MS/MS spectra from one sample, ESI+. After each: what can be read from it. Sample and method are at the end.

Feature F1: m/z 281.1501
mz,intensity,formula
72.0809,60,C4H10N+ valine immonium
91.0543,169,C7H7+ benzyl/tropylium
119.0494,140,C8H7O+
136.0759,999,C8H10NO+ tyrosine immonium
235.1444,33,C13H19N2O2+ (CH2O2 lost)
281.1501,105,precursor
What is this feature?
[M+H]+ of Tyrosyl-Valine (C14H20N2O4); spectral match. CC(C)C(NC(=O)C(N)Cc1ccc(O)cc1)C(=O)O Isomers are not excluded. tR 132 s.

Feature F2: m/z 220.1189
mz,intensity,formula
65.0677,50,
69.0700,66,
72.0445,169,C3H6NO+
83.0006,48,
85.0649,83,
90.0550,999,C3H8NO2+
92.0496,83,
98.0238,148,C4H4NO2+
103.0750,54,C5H11O2+ (piece *C(O)C(C)(C)CO)
116.0345,88,C4H6NO3+ (piece *C(=O)NCCC(=O)O)
124.0758,151,C7H10NO+ (C2H8O4 lost)
143.0728,176,
184.0972,240,C9H14NO3+ (2 H2O lost)
202.1073,418,C9H16NO4+ (H2O lost)
220.1167,697,precursor
Identity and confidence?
pantothenic acid, C9H17NO5, [M+H]+, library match (level 2). SMILES CC(C)(CO)C(O)C(=O)NCCC(=O)O. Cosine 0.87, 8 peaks. tR 133 s.

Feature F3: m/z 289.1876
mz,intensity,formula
55.0660,54,
69.0230,68,
70.0653,827,C4H8N+
71.9956,62,
86.0966,571,C5H12N+
87.0910,55,C4H11N2+
113.0712,573,C5H9N2O+
115.0866,121,C5H11N2O+
132.1021,214,C6H14NO2+
141.0662,87,C6H9N2O2+
203.2158,61,
209.1287,181,C11H17N2O2+ (CH8N2O2 lost)
215.1673,61,
218.2249,72,
226.1543,87,C11H20N3O2+ (CH5NO2 lost)
243.8506,80,
255.1344,185,
269.1276,67,
272.1603,999,C12H22N3O4+ (NH3 lost)
What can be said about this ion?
Likely formula C12H24N4O4 ([M+H]+, ion C12H25N4O4+). (p = 0.99). tR 133 s.
Chance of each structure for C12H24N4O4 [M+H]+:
- 0.08 CCC(C)C(NC(=O)C(N)CCCNC(N)=O)C(=O)O (in silico)
- 0.05 CC(C)CC(NC(=O)C(N)CCCNC(N)=O)C(=O)O (in silico)
- 0.87 none of these

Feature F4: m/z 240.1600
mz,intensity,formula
57.0702,97,C4H9+ (piece *C(C)(C)C)
58.0359,30,
89.0596,38,
120.0810,38,C8H10N+
121.0646,80,C8H9O+
130.0652,61,C9H8N+
133.0524,77,
148.0759,999,
166.0868,241,C9H12NO2+ (C4H10O lost)
195.1224,42,
219.8478,38,
222.1486,283,C13H20NO2+ (H2O lost)
240.1589,57,precursor
Annotation?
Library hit: Salbutamol; C13H21NO3; [M+H]+; CC(C)(C)NCC(O)c1ccc(O)c(CO)c1. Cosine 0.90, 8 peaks. tR 134 s.

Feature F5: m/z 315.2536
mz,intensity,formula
55.0546,148,C4H7+
57.0701,101,C4H9+ (piece *CCCC)
67.0545,125,C5H7+
69.0700,407,C5H9+
79.0543,100,C6H7+
81.0700,225,C6H9+
93.0700,197,C7H9+
95.0856,168,C7H11+
95.9927,59,
96.0170,61,
97.0650,75,C6H9O+
97.1013,241,C7H13+
121.1015,578,C9H13+
125.0057,62,
125.9296,55,
129.8839,67,
139.1117,616,C9H15O+
149.0958,93,C10H13O+
157.1229,145,C9H17O2+ (piece *CCCCC(=O)OCCCC)
185.1169,78,C10H17O3+
203.1282,999,C10H19O4+
228.7847,60,
259.1903,587,C14H27O4+ (piece *OC(=O)CCCCCCCCC(=O)OCCCC)
267.9969,58,
292.0138,64,
Best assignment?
Level 2: Dibutyl sebacate | C18H34O4 | [M+H]+ | CCCCOC(=O)CCCCCCCCC(=O)OCCCC Isomers are not excluded. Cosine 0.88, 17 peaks. tR 134 s.

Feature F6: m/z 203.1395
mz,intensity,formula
55.9992,49,
68.9329,64,
86.0227,62,
86.0966,999,C5H12N+
106.8759,78,
132.1019,690,C6H14NO2+ (C3H5NO lost)
203.1390,147,precursor
What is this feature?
Likely formula C9H18N2O3 ([M+H]+, ion C9H19N2O3+). Class: Carboxylic acids and derivatives. (p = 0.91). tR 135 s.
Chance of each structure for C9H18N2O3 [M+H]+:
- 0.32 Ala-Ile, CCC(C)C(NC(=O)C(C)N)C(=O)O
- 0.23 Ala-Leu, CC(C)CC(NC(=O)C(C)N)C(=O)O
- 0.45 none of these

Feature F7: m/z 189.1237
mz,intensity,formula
86.0965,999,C5H12N+
132.1021,423,C6H14NO2+ (C2H3NO lost)
143.1181,240,C7H15N2O+ (CH2O2 lost)
146.9609,33,
189.1232,42,precursor
Which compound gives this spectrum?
Likely formula C8H16N2O3 ([M+H]+, ion C8H17N2O3+). (p = 0.98). tR 135 s.
Chance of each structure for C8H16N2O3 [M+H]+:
- 0.16 Gly-Ile, CCC(C)C(NC(=O)CN)C(=O)O
- 0.12 Gly-Leu, CC(C)CC(NC(=O)CN)C(=O)O
- 0.72 none of these

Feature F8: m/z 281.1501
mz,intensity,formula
72.0808,46,C4H10N+ valine immonium
91.0543,189,C7H7+ benzyl/tropylium
119.0493,136,C8H7O+
121.0651,31,C8H9O+
136.0759,999,C8H10NO+ tyrosine immonium
281.1500,94,precursor
Identity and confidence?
Tyrosyl-Valine, C14H20N2O4, [M+H]+, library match (level 2). SMILES CC(C)C(NC(=O)C(N)Cc1ccc(O)cc1)C(=O)O Regioisomers cannot be ruled out by MS2. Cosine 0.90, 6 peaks. tR 136 s.

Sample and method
Species: Homo sapiens
Instrument: Q Exactive
Treatment: before Trikafta
Clinical group: cystic fibrosis
Study: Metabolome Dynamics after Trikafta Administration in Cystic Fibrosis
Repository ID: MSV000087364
